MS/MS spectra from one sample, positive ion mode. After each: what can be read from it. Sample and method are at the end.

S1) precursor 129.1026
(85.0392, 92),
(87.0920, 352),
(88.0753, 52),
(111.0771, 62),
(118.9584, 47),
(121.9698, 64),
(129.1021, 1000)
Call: Ion C6H13N2O+, likely [M+H]+ of C6H12N2O; structure open. Estimated probability 0.95. Retention 876 s.
Chance of each structure for C6H12N2O [M+H]+: 1-Acetylpiperazine, CC(=O)N1CCNCC1: 0.11; other: 0.89
Fragment ions: 129.1021 = C6H13N2O+ (precursor); 88.0753 = C4H10NO+; 87.0920 = C4H11N2+; 85.0392 = C3H5N2O+

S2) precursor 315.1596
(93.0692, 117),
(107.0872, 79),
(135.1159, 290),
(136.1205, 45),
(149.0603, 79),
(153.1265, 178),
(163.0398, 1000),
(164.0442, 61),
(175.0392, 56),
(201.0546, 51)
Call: Ion C19H23O4+, likely [M+H]+ of C19H22O4; structure open. Estimated probability 0.74. Retention 371 s.
Chance of each structure: CC(=CCOc1ccc2ccc(=O)oc2c1)CCC1OC1(C)C as [M+H]+: 0.13; Marmin, CC(=CCOc1ccc2ccc(=O)oc2c1)CCC(O)C(C)(C)O as [M+H-H2O]+: 0.12; C=C(C)C(O)CCC(C)=CCOc1ccc2ccc(=O)oc2c1 as [M+H]+: 0.06; 7-(8-hydroxy-3,7-dimethylocta-2,6-dienoxy)chromen-2-one, CC(=CCCC(C)=CCOc1ccc2ccc(=O)oc2c1)CO as [M+H]+: 0.03; other: 0.66
Fragment ions: 201.0546 = C12H9O3+; 175.0392 = C10H7O3+; 163.0398 = C9H7O3+; 153.1265 = C10H17O+; 149.0603 = C9H9O2+; 135.1159 = C10H15+; 93.0692 = C7H9+

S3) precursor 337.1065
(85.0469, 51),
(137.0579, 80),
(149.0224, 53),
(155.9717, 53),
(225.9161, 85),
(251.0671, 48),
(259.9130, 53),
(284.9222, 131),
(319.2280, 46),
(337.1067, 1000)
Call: Unknown. Retention 440 s.

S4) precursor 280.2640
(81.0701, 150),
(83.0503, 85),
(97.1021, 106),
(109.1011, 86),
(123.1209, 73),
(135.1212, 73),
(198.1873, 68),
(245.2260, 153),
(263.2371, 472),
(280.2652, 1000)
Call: Ion formula C18H34NO+; adduct and structure open. Estimated probability 0.94. Retention 515 s.
Fragment ions: 280.2652 = C18H34NO+ (precursor); 263.2371 = C18H31O+; 245.2260 = C18H29+; 109.1011 = C8H13+; 97.1021 = C7H13+; 83.0503 = C5H7O+; 81.0701 = C6H9+

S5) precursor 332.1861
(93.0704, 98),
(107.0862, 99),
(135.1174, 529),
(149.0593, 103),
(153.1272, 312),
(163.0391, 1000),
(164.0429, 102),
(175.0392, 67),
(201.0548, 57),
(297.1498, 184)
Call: Ion C19H26NO4+, likely [M+NH4]+ of C19H22O4; structure open. Estimated probability 0.99. Retention 371 s.
Chance of each structure for C19H22O4 [M+NH4]+: CC(=CCOc1ccc2ccc(=O)oc2c1)CCC1OC1(C)C: 0.10; C=C(C)C(O)CCC(C)=CCOc1ccc2ccc(=O)oc2c1: 0.03; other: 0.87
Fragment ions: 297.1498 = C19H21O3+; 201.0548 = C12H9O3+; 175.0392 = C10H7O3+; 163.0391 = C9H7O3+; 153.1272 = C10H17O+; 149.0593 = C9H9O2+; 135.1174 = C10H15+; 107.0862 = C8H11+; 93.0704 = C7H9+

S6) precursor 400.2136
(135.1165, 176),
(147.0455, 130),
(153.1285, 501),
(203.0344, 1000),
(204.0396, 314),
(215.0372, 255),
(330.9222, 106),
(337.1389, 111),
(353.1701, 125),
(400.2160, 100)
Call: Ion formula C23H30NO5+; adduct and structure open. Estimated probability 0.93. Retention 400 s.
Fragment ions: 400.2160 = C23H30NO5+ (precursor); 203.0344 = C11H7O4+; 153.1285 = C10H17O+; 135.1165 = C10H15+

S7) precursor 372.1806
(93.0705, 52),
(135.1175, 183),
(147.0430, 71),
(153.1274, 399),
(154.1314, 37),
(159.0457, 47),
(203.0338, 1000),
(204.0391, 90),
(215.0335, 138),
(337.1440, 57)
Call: Ion C21H26NO5+, likely [M+NH4]+ of C21H22O5; structure open. Estimated probability 0.99. Retention 400 s.
Chance of each structure for C21H22O5 [M+NH4]+: Epoxybergamottin, CC(=CCOc1c2ccoc2cc2oc(=O)ccc12)CCC1OC1(C)C: 0.17; other: 0.83
Fragment ions: 337.1440 = C21H21O4+; 215.0335 = C12H7O4+; 203.0338 = C11H7O4+; 153.1274 = C10H17O+; 147.0430 = C9H7O2+; 135.1175 = C10H15+; 93.0705 = C7H9+

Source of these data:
Sample origin: Citrus sinensis
Instrument: maXis 4G
Preparation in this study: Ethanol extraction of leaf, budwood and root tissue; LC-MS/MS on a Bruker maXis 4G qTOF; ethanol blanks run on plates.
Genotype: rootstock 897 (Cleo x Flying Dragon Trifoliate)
Health: Sick
Strain: Ruby Red scion
Extract: ethanol
Disease rating: 4
Setting: orchard grove
Material: Budwood
Project: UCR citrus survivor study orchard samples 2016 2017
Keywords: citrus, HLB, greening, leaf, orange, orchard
